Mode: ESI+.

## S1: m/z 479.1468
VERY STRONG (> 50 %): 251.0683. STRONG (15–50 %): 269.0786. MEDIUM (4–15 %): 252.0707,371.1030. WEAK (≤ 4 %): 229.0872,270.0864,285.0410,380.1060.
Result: Composition C28H24NaO6+; not identified further. Class: Coumarins and derivatives. It comes off at 14.8 min.
Fragment ions: m/z 371.1030 C25H16NaO2+ | m/z 269.0786 C14H14NaO4+ | m/z 251.0683 C14H12NaO3+

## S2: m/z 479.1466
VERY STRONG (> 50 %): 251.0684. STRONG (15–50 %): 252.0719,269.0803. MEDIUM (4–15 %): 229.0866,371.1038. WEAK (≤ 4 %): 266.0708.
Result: Composition C28H24NaO6+; not identified further. Class: Coumarins and derivatives. It comes off at 14.8 min.
Fragment ions: m/z 371.1038 C25H16NaO2+ | m/z 269.0803 C16H13O4+ | m/z 251.0684 C14H12NaO3+ | m/z 229.0866 C14H13O3+

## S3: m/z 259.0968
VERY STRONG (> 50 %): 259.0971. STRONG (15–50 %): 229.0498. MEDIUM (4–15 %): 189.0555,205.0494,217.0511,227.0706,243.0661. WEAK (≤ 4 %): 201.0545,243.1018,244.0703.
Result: Composition C15H15O4+; not identified further. It comes off at 14.9 min.
Fragment ions: m/z 259.0971 precursor | m/z 243.0661 C14H11O4+ (CH4 lost) | m/z 229.0498 C13H9O4+ (C2H6 lost) | m/z 227.0706 C14H11O3+ (CH4O lost) | m/z 205.0494 C11H9O4+ (C4H6 lost) | m/z 201.0545 C12H9O3+ (C3H6O lost) | m/z 189.0555 C11H9O3+ (C4H6O lost)

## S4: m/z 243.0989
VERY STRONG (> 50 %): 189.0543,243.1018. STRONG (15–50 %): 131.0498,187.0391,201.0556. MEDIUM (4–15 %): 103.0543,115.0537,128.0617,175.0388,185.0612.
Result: Composition C15H15O3+; not identified further. Class: Coumarins and derivatives. It comes off at 15.0 min.
Fragment ions: m/z 243.1018 precursor | m/z 201.0556 C12H9O3+ (C3H6 lost) | m/z 189.0543 C11H9O3+ (C4H6 lost) | m/z 187.0391 C11H7O3+ (C4H8 lost) | m/z 175.0388 C10H7O3+ (C5H8 lost) | m/z 131.0498 C9H7O+ | m/z 128.0617 C10H8+• | m/z 115.0537 C9H7+ | m/z 103.0543 C8H7+

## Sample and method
Organism: Citrus sinensis
Mass spectrometer: maXis 4G
Preparation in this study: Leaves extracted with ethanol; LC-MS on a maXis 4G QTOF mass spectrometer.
Method: maXis 4G LC-MS
Extract: ethanol
Material: leaf
Study: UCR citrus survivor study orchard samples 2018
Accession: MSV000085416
